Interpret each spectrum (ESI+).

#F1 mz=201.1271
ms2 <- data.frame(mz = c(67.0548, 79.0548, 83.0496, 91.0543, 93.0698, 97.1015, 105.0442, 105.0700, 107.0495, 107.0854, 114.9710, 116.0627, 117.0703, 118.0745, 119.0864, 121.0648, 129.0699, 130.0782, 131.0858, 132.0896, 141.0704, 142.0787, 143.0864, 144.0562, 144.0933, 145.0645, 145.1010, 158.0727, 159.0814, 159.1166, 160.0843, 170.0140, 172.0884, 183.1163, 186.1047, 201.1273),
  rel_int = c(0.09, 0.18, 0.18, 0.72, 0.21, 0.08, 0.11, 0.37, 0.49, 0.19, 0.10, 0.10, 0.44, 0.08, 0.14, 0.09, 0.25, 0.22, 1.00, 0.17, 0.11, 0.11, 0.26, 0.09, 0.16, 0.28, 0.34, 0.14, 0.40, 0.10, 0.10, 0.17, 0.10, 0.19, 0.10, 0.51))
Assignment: Ion formula C14H17O+; adduct and structure open. It comes off at 1226 s.
Peak assignments: 67.0548 C5H7+ | 79.0548 C6H7+ | 83.0496 C5H7O+ | 91.0543 C7H7+ | 93.0698 C7H9+ | 97.1015 C7H13+ | 105.0700 C8H9+ loss of C6H8O | 107.0495 C7H7O+ loss of C7H10 | 107.0854 C8H11+ loss of C6H6O | 116.0627 C9H8+• | 117.0703 C9H9+ loss of C5H8O | 119.0864 C9H11+ loss of C5H6O | 121.0648 C8H9O+ loss of C6H8 | 129.0699 C10H9+ loss of C4H8O | 130.0782 C10H10+• | 131.0858 C10H11+ loss of C4H6O | 141.0704 C11H9+ loss of C3H8O | 142.0787 C11H10+• | 143.0864 C11H11+ loss of C3H6O | 144.0933 C11H12+• | 145.0645 C10H9O+ loss of C4H8 | 145.1010 C11H13+ loss of C3H4O | 158.0727 C11H10O+• | 159.0814 C11H11O+ loss of C3H6 | 159.1166 C12H15+ loss of C2H2O | 183.1163 C14H15+ loss of H2O | 201.1273 precursor

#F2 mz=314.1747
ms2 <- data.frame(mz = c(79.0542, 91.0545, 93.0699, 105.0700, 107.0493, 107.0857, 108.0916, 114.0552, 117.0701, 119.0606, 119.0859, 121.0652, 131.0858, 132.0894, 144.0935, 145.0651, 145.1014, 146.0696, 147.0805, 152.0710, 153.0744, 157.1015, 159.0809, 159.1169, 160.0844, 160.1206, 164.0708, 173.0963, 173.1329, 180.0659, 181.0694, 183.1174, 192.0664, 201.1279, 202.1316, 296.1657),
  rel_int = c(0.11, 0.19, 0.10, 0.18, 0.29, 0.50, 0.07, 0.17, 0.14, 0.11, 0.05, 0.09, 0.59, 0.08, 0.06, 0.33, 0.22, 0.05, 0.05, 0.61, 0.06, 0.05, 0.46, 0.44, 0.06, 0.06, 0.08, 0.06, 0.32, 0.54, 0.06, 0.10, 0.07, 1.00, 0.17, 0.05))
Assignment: Ion formula C19H24NO3+; adduct and structure open. It comes off at 1226 s.
Peak assignments: 79.0542 C6H7+ | 91.0545 C7H7+ | 93.0699 C7H9+ | 105.0700 C8H9+ | 107.0493 C7H7O+ | 107.0857 C8H11+ | 114.0552 C5H8NO2+ | 117.0701 C9H9+ | 119.0859 C9H11+ | 121.0652 C8H9O+ | 131.0858 C10H11+ | 145.0651 C10H9O+ | 145.1014 C11H13+ | 147.0805 C10H11O+ | 152.0710 C8H10NO2+ | 157.1015 C12H13+ | 159.0809 C11H11O+ | 159.1169 C12H15+ | 164.0708 C9H10NO2+ | 173.0963 C12H13O+ | 173.1329 C13H17+ | 180.0659 C9H10NO3+ | 183.1174 C14H15+ | 192.0664 C10H10NO3+ | 201.1279 C14H17O+ | 296.1657 C19H22NO2+ loss of H2O

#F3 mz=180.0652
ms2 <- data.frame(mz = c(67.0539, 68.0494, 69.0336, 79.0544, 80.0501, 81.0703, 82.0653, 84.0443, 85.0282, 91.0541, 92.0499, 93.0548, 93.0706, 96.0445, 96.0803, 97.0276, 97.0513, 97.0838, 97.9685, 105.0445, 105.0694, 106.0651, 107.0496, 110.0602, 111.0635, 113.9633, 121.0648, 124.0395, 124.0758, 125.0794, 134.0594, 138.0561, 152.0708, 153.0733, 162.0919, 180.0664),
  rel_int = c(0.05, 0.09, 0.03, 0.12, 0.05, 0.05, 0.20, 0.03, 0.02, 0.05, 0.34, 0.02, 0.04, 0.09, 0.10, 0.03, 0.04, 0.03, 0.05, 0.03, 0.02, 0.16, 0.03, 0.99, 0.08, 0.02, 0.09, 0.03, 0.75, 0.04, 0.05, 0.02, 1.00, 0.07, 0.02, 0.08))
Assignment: Ion formula C9H10NO3+; adduct and structure open. It comes off at 1227 s.
Peak assignments: 67.0539 C5H7+ | 68.0494 C4H6N+ | 79.0544 C6H7+ | 80.0501 C5H6N+ | 81.0703 C6H9+ loss of C3HNO3 | 82.0653 C5H8N+ loss of C4H2O3 | 91.0541 C7H7+ loss of C2H3NO3 | 92.0499 C6H6N+ loss of C3H4O3 | 96.0445 C5H6NO+ loss of C4H4O2 | 96.0803 C6H10N+ loss of C3O3 | 106.0651 C7H8N+ loss of C2H2O3 | 110.0602 C6H8NO+ loss of C3H2O2 | 121.0648 C8H9O+ loss of CHNO2 | 124.0758 C7H10NO+ loss of C2O2 | 134.0594 C8H8NO+ loss of CH2O2 | 152.0708 C8H10NO2+ loss of CO | 180.0664 precursor

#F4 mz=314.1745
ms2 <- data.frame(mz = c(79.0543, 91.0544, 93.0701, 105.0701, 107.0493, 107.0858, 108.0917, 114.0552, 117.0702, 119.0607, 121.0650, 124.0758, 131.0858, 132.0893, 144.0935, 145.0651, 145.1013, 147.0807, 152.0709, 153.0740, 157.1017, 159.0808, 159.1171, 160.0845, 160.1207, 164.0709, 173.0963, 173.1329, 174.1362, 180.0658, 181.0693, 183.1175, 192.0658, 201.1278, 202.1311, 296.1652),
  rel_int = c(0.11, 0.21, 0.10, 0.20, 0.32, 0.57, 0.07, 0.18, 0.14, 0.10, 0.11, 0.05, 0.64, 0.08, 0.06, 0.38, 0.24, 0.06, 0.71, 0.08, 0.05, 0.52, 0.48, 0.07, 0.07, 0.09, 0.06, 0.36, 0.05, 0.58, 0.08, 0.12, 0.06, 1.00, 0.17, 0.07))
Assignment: Ion formula C19H24NO3+; adduct and structure open. It comes off at 1228 s.
Peak assignments: 79.0543 C6H7+ | 91.0544 C7H7+ | 93.0701 C7H9+ | 105.0701 C8H9+ | 107.0493 C7H7O+ | 107.0858 C8H11+ | 114.0552 C5H8NO2+ | 117.0702 C9H9+ | 121.0650 C8H9O+ | 124.0758 C7H10NO+ | 131.0858 C10H11+ | 145.0651 C10H9O+ | 145.1013 C11H13+ | 147.0807 C10H11O+ | 152.0709 C8H10NO2+ | 157.1017 C12H13+ | 159.0808 C11H11O+ | 159.1171 C12H15+ | 164.0709 C9H10NO2+ | 173.0963 C12H13O+ | 173.1329 C13H17+ | 180.0658 C9H10NO3+ | 183.1175 C14H15+ | 192.0658 C10H10NO3+ | 201.1278 C14H17O+ | 296.1652 C19H22NO2+ loss of H2O

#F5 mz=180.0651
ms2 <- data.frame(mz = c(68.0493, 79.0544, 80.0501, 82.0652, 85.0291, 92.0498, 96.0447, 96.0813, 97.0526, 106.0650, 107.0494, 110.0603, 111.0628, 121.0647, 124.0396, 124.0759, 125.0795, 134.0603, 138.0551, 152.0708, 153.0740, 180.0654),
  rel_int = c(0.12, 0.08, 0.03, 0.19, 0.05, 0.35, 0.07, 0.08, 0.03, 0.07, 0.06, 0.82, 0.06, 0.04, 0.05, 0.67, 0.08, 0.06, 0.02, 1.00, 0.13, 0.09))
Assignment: Ion formula C9H10NO3+; adduct and structure open. It comes off at 1228 s.
Peak assignments: 68.0493 C4H6N+ | 79.0544 C6H7+ | 82.0652 C5H8N+ loss of C4H2O3 | 85.0291 C4H5O2+ loss of C5H5NO | 92.0498 C6H6N+ loss of C3H4O3 | 96.0447 C5H6NO+ loss of C4H4O2 | 96.0813 C6H10N+ loss of C3O3 | 106.0650 C7H8N+ loss of C2H2O3 | 107.0494 C7H7O+ loss of C2H3NO2 | 110.0603 C6H8NO+ loss of C3H2O2 | 121.0647 C8H9O+ loss of CHNO2 | 124.0396 C6H6NO2+ loss of C3H4O | 124.0759 C7H10NO+ loss of C2O2 | 134.0603 C8H8NO+ loss of CH2O2 | 152.0708 C8H10NO2+ loss of CO | 180.0654 precursor

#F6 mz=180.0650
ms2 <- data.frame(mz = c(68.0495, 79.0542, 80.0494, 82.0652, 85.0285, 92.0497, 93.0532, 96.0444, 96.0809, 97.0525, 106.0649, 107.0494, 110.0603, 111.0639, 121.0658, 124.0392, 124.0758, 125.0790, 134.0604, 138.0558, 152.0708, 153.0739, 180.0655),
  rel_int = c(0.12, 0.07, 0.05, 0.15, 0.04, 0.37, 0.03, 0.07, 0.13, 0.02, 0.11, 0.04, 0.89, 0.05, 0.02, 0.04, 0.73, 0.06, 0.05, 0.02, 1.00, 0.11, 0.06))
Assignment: Ion formula C9H10NO3+; adduct and structure open. It comes off at 1230 s.
Peak assignments: 68.0495 C4H6N+ | 79.0542 C6H7+ | 80.0494 C5H6N+ | 82.0652 C5H8N+ loss of C4H2O3 | 92.0497 C6H6N+ loss of C3H4O3 | 96.0444 C5H6NO+ loss of C4H4O2 | 96.0809 C6H10N+ loss of C3O3 | 106.0649 C7H8N+ loss of C2H2O3 | 110.0603 C6H8NO+ loss of C3H2O2 | 124.0758 C7H10NO+ loss of C2O2 | 134.0604 C8H8NO+ loss of CH2O2 | 152.0708 C8H10NO2+ loss of CO | 180.0655 precursor

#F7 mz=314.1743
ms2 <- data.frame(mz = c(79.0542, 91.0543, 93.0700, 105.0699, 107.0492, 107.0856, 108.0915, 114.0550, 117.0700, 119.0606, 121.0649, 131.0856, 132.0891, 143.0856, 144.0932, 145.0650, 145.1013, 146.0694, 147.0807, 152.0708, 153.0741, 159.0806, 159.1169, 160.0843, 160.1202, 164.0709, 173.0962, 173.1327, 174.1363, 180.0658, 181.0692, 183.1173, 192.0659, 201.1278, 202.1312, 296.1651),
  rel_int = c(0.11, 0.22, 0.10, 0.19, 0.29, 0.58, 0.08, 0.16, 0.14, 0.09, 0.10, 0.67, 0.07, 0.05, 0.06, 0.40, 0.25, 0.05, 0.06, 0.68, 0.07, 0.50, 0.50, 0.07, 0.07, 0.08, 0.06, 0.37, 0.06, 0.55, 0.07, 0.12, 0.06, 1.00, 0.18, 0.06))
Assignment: Ion formula C19H24NO3+; adduct and structure open. It comes off at 1231 s.
Peak assignments: 79.0542 C6H7+ | 91.0543 C7H7+ | 93.0700 C7H9+ | 105.0699 C8H9+ | 107.0492 C7H7O+ | 107.0856 C8H11+ | 114.0550 C5H8NO2+ | 117.0700 C9H9+ | 121.0649 C8H9O+ | 131.0856 C10H11+ | 143.0856 C11H11+ | 145.0650 C10H9O+ | 145.1013 C11H13+ | 147.0807 C10H11O+ | 152.0708 C8H10NO2+ | 159.0806 C11H11O+ | 159.1169 C12H15+ | 164.0709 C9H10NO2+ | 173.0962 C12H13O+ | 173.1327 C13H17+ | 180.0658 C9H10NO3+ | 183.1173 C14H15+ | 192.0659 C10H10NO3+ | 201.1278 C14H17O+ | 296.1651 C19H22NO2+ loss of H2O

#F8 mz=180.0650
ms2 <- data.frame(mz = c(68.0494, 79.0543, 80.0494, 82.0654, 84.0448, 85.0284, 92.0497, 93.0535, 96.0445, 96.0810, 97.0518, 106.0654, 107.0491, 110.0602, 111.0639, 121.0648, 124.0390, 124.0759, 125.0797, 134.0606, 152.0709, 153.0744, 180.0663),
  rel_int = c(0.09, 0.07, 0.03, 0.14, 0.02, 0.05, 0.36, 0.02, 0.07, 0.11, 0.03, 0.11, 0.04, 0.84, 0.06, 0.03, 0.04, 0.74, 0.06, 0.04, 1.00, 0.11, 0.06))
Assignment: Ion formula C9H10NO3+; adduct and structure open. May be an in-source fragment of F4. It comes off at 1231 s.
Peak assignments: 68.0494 C4H6N+ | 79.0543 C6H7+ | 82.0654 C5H8N+ loss of C4H2O3 | 85.0284 C4H5O2+ loss of C5H5NO | 92.0497 C6H6N+ loss of C3H4O3 | 96.0445 C5H6NO+ loss of C4H4O2 | 96.0810 C6H10N+ loss of C3O3 | 106.0654 C7H8N+ loss of C2H2O3 | 107.0491 C7H7O+ loss of C2H3NO2 | 110.0602 C6H8NO+ loss of C3H2O2 | 124.0759 C7H10NO+ loss of C2O2 | 152.0709 C8H10NO2+ loss of CO | 180.0663 precursor

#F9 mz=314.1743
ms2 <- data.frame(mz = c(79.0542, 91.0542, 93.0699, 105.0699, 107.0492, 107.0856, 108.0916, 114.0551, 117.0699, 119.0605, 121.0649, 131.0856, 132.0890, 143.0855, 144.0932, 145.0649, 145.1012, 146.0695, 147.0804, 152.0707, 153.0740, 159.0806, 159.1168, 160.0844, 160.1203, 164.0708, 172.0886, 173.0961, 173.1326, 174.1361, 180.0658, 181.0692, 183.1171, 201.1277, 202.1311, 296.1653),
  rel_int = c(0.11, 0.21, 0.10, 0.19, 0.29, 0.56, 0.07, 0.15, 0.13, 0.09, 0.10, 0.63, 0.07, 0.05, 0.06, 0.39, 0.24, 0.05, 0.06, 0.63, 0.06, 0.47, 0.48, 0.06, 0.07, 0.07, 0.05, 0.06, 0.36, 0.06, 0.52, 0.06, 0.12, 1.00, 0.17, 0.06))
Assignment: Ion formula C19H24NO3+; adduct and structure open. It comes off at 1232 s.
Peak assignments: 79.0542 C6H7+ | 91.0542 C7H7+ | 93.0699 C7H9+ | 105.0699 C8H9+ | 107.0492 C7H7O+ | 107.0856 C8H11+ | 114.0551 C5H8NO2+ | 117.0699 C9H9+ | 121.0649 C8H9O+ | 131.0856 C10H11+ | 143.0855 C11H11+ | 145.0649 C10H9O+ | 145.1012 C11H13+ | 147.0804 C10H11O+ | 152.0707 C8H10NO2+ | 159.0806 C11H11O+ | 159.1168 C12H15+ | 164.0708 C9H10NO2+ | 173.0961 C12H13O+ | 173.1326 C13H17+ | 180.0658 C9H10NO3+ | 183.1171 C14H15+ | 201.1277 C14H17O+ | 296.1653 C19H22NO2+ loss of H2O

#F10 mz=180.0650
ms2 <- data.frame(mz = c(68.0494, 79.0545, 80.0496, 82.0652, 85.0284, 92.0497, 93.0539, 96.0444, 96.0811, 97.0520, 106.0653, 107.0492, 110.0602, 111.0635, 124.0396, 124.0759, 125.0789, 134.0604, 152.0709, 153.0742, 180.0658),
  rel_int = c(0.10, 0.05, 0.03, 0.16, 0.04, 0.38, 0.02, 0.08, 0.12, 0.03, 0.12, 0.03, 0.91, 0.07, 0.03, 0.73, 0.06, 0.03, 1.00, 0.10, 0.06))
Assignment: Ion formula C9H10NO3+; adduct and structure open. It comes off at 1233 s.
Peak assignments: 68.0494 C4H6N+ | 79.0545 C6H7+ | 82.0652 C5H8N+ loss of C4H2O3 | 92.0497 C6H6N+ loss of C3H4O3 | 96.0444 C5H6NO+ loss of C4H4O2 | 96.0811 C6H10N+ loss of C3O3 | 106.0653 C7H8N+ loss of C2H2O3 | 110.0602 C6H8NO+ loss of C3H2O2 | 124.0759 C7H10NO+ loss of C2O2 | 152.0709 C8H10NO2+ loss of CO | 180.0658 precursor

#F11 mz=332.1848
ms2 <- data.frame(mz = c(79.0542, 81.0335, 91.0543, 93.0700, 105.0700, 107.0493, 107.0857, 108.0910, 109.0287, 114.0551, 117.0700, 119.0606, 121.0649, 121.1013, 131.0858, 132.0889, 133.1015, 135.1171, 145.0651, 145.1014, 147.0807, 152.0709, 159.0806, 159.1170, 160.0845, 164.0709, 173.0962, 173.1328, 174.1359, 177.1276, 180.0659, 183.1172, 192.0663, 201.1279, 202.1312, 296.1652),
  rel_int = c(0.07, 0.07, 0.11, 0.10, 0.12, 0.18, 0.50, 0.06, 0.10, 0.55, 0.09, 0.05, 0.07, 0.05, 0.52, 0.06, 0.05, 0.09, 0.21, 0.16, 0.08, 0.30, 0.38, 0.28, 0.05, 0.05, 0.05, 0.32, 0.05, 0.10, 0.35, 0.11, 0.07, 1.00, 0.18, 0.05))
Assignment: Ion formula C19H26NO4+; adduct and structure open. Another ion of the same compound would help confirm this. It comes off at 1234 s.
Peak assignments: 79.0542 C6H7+ | 81.0335 C5H5O+ | 91.0543 C7H7+ | 93.0700 C7H9+ | 105.0700 C8H9+ | 107.0493 C7H7O+ | 107.0857 C8H11+ | 109.0287 C6H5O2+ | 114.0551 C5H8NO2+ | 117.0700 C9H9+ | 121.0649 C8H9O+ | 121.1013 C9H13+ | 131.0858 C10H11+ | 133.1015 C10H13+ | 135.1171 C10H15+ | 145.0651 C10H9O+ | 145.1014 C11H13+ | 147.0807 C10H11O+ | 152.0709 C8H10NO2+ | 159.0806 C11H11O+ | 159.1170 C12H15+ | 164.0709 C9H10NO2+ | 173.0962 C12H13O+ | 173.1328 C13H17+ | 177.1276 C12H17O+ | 180.0659 C9H10NO3+ | 183.1172 C14H15+ | 192.0663 C10H10NO3+ | 201.1279 C14H17O+ | 296.1652 C19H22NO2+ loss of 2 H2O

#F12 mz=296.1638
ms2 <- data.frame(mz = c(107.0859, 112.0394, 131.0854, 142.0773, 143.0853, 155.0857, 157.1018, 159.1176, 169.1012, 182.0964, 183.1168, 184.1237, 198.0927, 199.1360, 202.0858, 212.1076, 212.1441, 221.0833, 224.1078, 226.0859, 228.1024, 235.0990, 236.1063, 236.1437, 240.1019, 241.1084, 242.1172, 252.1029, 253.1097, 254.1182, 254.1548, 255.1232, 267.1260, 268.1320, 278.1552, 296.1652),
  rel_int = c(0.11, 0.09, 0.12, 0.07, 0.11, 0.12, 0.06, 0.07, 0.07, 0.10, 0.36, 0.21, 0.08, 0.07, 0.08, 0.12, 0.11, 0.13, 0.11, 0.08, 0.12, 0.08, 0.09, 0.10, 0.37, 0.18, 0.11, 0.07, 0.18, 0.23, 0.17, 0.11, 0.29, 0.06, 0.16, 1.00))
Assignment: Ion formula C19H22NO2+; adduct and structure open. It comes off at 1234 s.
Peak assignments: 107.0859 C8H11+ | 112.0394 C5H6NO2+ | 131.0854 C10H11+ | 142.0773 C11H10+• | 143.0853 C11H11+ | 155.0857 C12H11+ | 157.1018 C12H13+ | 159.1176 C12H15+ | 169.1012 C13H13+ | 182.0964 C13H12N+ | 183.1168 C14H15+ | 198.0927 C13H12NO+ loss of C6H10O | 199.1360 C14H17N+• | 202.0858 C12H12NO2+ loss of C7H10 | 212.1076 C14H14NO+ loss of C5H8O | 212.1441 C15H18N+ loss of C4H4O2 | 221.0833 C15H11NO+• | 224.1078 C15H14NO+ loss of C4H8O | 226.0859 C14H12NO2+ loss of C5H10 | 228.1024 C14H14NO2+ loss of C5H8 | 235.0990 C16H13NO+• | 236.1437 C17H18N+ loss of C2H4O2 | 240.1019 C15H14NO2+ loss of C4H8 | 242.1172 C15H16NO2+ loss of C4H6 | 252.1029 C16H14NO2+ loss of C3H8 | 253.1097 C16H15NO2+• | 254.1182 C16H16NO2+ loss of C3H6 | 254.1548 C17H20NO+ loss of C2H2O | 267.1260 C17H17NO2+• | 278.1552 C19H20NO+ loss of H2O | 296.1652 precursor

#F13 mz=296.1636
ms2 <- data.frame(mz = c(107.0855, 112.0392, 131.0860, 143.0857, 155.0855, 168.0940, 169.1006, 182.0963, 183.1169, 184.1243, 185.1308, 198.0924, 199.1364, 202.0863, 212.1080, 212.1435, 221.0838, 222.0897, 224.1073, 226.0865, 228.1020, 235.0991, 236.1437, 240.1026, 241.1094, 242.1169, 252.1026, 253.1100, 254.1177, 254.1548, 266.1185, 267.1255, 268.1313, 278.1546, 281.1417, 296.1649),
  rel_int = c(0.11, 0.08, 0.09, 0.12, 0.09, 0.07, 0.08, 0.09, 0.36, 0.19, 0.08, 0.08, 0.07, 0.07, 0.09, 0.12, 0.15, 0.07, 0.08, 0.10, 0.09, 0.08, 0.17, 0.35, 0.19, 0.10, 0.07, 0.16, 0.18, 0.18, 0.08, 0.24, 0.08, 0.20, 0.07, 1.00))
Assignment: Ion formula C19H22NO2+; adduct and structure open. It comes off at 1236 s.
Peak assignments: 107.0855 C8H11+ | 112.0392 C5H6NO2+ | 131.0860 C10H11+ | 143.0857 C11H11+ | 155.0855 C12H11+ | 168.0940 C13H12+• | 169.1006 C13H13+ | 182.0963 C13H12N+ | 183.1169 C14H15+ | 184.1243 C14H16+• | 198.0924 C13H12NO+ loss of C6H10O | 199.1364 C14H17N+• | 202.0863 C12H12NO2+ loss of C7H10 | 212.1080 C14H14NO+ loss of C5H8O | 212.1435 C15H18N+ loss of C4H4O2 | 221.0838 C15H11NO+• | 224.1073 C15H14NO+ loss of C4H8O | 226.0865 C14H12NO2+ loss of C5H10 | 228.1020 C14H14NO2+ loss of C5H8 | 235.0991 C16H13NO+• | 236.1437 C17H18N+ loss of C2H4O2 | 240.1026 C15H14NO2+ loss of C4H8 | 241.1094 C15H15NO2+• | 252.1026 C16H14NO2+ loss of C3H8 | 253.1100 C16H15NO2+• | 254.1177 C16H16NO2+ loss of C3H6 | 254.1548 C17H20NO+ loss of C2H2O | 266.1185 C17H16NO2+ loss of C2H6 | 267.1255 C17H17NO2+• | 278.1546 C19H20NO+ loss of H2O | 281.1417 C18H19NO2+• | 296.1649 precursor

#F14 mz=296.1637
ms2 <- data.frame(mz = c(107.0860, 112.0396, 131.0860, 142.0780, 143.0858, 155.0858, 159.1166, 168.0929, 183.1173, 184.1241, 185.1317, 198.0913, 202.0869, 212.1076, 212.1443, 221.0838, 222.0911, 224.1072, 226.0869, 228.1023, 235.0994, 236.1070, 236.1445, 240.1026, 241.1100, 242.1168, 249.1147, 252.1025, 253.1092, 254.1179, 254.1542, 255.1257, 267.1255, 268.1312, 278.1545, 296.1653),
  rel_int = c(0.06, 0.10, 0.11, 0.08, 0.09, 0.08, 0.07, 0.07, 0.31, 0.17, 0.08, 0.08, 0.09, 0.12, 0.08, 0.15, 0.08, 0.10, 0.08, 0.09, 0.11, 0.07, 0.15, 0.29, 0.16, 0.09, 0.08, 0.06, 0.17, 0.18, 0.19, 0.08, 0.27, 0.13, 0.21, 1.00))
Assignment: Ion formula C19H22NO2+; adduct and structure open. It comes off at 1237 s.
Peak assignments: 107.0860 C8H11+ | 112.0396 C5H6NO2+ | 131.0860 C10H11+ | 142.0780 C11H10+• | 143.0858 C11H11+ | 155.0858 C12H11+ | 159.1166 C12H15+ | 168.0929 C13H12+• | 183.1173 C14H15+ | 184.1241 C14H16+• | 198.0913 C13H12NO+ loss of C6H10O | 202.0869 C12H12NO2+ loss of C7H10 | 212.1076 C14H14NO+ loss of C5H8O | 212.1443 C15H18N+ loss of C4H4O2 | 221.0838 C15H11NO+• | 222.0911 C15H12NO+ loss of C4H10O | 224.1072 C15H14NO+ loss of C4H8O | 226.0869 C14H12NO2+ loss of C5H10 | 228.1023 C14H14NO2+ loss of C5H8 | 235.0994 C16H13NO+• | 236.1070 C16H14NO+ loss of C3H8O | 236.1445 C17H18N+ loss of C2H4O2 | 240.1026 C15H14NO2+ loss of C4H8 | 241.1100 C15H15NO2+• | 249.1147 C17H15NO+• | 252.1025 C16H14NO2+ loss of C3H8 | 253.1092 C16H15NO2+• | 254.1179 C16H16NO2+ loss of C3H6 | 254.1542 C17H20NO+ loss of C2H2O | 255.1257 C16H17NO2+• | 267.1255 C17H17NO2+• | 278.1545 C19H20NO+ loss of H2O | 296.1653 precursor

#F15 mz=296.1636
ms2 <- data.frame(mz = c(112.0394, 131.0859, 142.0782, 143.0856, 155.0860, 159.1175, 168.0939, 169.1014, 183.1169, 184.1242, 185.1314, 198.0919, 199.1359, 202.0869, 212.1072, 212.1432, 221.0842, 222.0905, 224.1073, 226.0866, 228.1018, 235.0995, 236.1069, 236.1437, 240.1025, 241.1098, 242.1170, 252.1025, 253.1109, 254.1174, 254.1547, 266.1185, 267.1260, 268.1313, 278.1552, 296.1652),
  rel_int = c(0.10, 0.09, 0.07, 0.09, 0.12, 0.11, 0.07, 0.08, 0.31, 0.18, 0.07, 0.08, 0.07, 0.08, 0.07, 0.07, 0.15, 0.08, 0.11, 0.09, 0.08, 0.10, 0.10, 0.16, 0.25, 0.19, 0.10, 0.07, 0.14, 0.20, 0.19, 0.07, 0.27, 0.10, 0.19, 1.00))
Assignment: Ion formula C19H22NO2+; adduct and structure open. It comes off at 1239 s.
Peak assignments: 112.0394 C5H6NO2+ | 131.0859 C10H11+ | 142.0782 C11H10+• | 143.0856 C11H11+ | 155.0860 C12H11+ | 159.1175 C12H15+ | 168.0939 C13H12+• | 169.1014 C13H13+ | 183.1169 C14H15+ | 184.1242 C14H16+• | 198.0919 C13H12NO+ loss of C6H10O | 199.1359 C14H17N+• | 202.0869 C12H12NO2+ loss of C7H10 | 212.1072 C14H14NO+ loss of C5H8O | 212.1432 C15H18N+ loss of C4H4O2 | 221.0842 C15H11NO+• | 224.1073 C15H14NO+ loss of C4H8O | 226.0866 C14H12NO2+ loss of C5H10 | 228.1018 C14H14NO2+ loss of C5H8 | 235.0995 C16H13NO+• | 236.1069 C16H14NO+ loss of C3H8O | 236.1437 C17H18N+ loss of C2H4O2 | 240.1025 C15H14NO2+ loss of C4H8 | 241.1098 C15H15NO2+• | 242.1170 C15H16NO2+ loss of C4H6 | 252.1025 C16H14NO2+ loss of C3H8 | 253.1109 C16H15NO2+• | 254.1174 C16H16NO2+ loss of C3H6 | 254.1547 C17H20NO+ loss of C2H2O | 266.1185 C17H16NO2+ loss of C2H6 | 267.1260 C17H17NO2+• | 278.1552 C19H20NO+ loss of H2O | 296.1652 precursor

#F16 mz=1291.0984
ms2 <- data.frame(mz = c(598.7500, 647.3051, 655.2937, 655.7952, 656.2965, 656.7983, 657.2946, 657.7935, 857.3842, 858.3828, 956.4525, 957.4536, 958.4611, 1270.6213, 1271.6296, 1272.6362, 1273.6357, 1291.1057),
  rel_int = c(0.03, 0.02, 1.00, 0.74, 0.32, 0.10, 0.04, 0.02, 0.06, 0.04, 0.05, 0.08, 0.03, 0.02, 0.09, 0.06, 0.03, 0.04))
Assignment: Not annotated. It comes off at 1265 s.

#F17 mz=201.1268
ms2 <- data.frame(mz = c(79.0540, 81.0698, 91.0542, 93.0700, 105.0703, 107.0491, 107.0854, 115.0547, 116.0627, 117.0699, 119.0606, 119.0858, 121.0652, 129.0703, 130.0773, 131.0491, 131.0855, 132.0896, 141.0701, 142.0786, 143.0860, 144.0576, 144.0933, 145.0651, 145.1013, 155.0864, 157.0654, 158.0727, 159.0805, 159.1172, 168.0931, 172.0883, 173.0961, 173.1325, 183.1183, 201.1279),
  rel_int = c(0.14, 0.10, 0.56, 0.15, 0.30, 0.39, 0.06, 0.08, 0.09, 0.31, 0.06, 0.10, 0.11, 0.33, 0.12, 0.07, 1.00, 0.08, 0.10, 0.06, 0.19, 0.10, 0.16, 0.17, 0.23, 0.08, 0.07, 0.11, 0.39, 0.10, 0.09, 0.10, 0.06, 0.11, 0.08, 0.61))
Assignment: Ion formula C14H17O+; adduct and structure open. It comes off at 1268 s.
Peak assignments: 79.0540 C6H7+ | 81.0698 C6H9+ | 91.0542 C7H7+ | 93.0700 C7H9+ | 105.0703 C8H9+ loss of C6H8O | 107.0491 C7H7O+ loss of C7H10 | 107.0854 C8H11+ loss of C6H6O | 115.0547 C9H7+ loss of C5H10O | 117.0699 C9H9+ loss of C5H8O | 119.0858 C9H11+ loss of C5H6O | 121.0652 C8H9O+ loss of C6H8 | 129.0703 C10H9+ loss of C4H8O | 130.0773 C10H10+• | 131.0491 C9H7O+ loss of C5H10 | 131.0855 C10H11+ loss of C4H6O | 141.0701 C11H9+ loss of C3H8O | 143.0860 C11H11+ loss of C3H6O | 144.0576 C10H8O+• | 144.0933 C11H12+• | 145.0651 C10H9O+ loss of C4H8 | 145.1013 C11H13+ loss of C3H4O | 155.0864 C12H11+ loss of C2H6O | 157.0654 C11H9O+ loss of C3H8 | 158.0727 C11H10O+• | 159.0805 C11H11O+ loss of C3H6 | 159.1172 C12H15+ loss of C2H2O | 172.0883 C12H12O+• | 173.0961 C12H13O+ loss of C2H4 | 173.1325 C13H17+ loss of CO | 201.1279 precursor

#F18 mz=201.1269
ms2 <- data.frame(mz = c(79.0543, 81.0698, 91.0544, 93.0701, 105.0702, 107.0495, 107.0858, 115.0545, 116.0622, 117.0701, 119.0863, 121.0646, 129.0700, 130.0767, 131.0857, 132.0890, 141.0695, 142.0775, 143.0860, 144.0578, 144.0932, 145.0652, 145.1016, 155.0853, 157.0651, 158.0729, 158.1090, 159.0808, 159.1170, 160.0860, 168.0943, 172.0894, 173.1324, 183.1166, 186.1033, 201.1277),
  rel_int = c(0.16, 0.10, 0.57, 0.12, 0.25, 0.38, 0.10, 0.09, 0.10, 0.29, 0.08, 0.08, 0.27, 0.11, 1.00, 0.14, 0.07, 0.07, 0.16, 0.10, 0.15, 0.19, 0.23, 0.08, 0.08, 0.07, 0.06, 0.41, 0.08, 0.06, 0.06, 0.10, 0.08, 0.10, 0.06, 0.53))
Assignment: Ion formula C14H17O+; adduct and structure open. It comes off at 1269 s.
Peak assignments: 79.0543 C6H7+ | 81.0698 C6H9+ | 91.0544 C7H7+ | 93.0701 C7H9+ | 105.0702 C8H9+ loss of C6H8O | 107.0495 C7H7O+ loss of C7H10 | 107.0858 C8H11+ loss of C6H6O | 115.0545 C9H7+ loss of C5H10O | 116.0622 C9H8+• | 117.0701 C9H9+ loss of C5H8O | 119.0863 C9H11+ loss of C5H6O | 121.0646 C8H9O+ loss of C6H8 | 129.0700 C10H9+ loss of C4H8O | 131.0857 C10H11+ loss of C4H6O | 141.0695 C11H9+ loss of C3H8O | 143.0860 C11H11+ loss of C3H6O | 144.0932 C11H12+• | 145.0652 C10H9O+ loss of C4H8 | 145.1016 C11H13+ loss of C3H4O | 155.0853 C12H11+ loss of C2H6O | 157.0651 C11H9O+ loss of C3H8 | 159.0808 C11H11O+ loss of C3H6 | 159.1170 C12H15+ loss of C2H2O | 173.1324 C13H17+ loss of CO | 183.1166 C14H15+ loss of H2O | 201.1277 precursor

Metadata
Sample origin: Streptomyces
Mass spectrometer: maXis
Preparation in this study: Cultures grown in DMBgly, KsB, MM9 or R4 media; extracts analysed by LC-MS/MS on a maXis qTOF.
This injection: strain: DH12; medium: R4
Data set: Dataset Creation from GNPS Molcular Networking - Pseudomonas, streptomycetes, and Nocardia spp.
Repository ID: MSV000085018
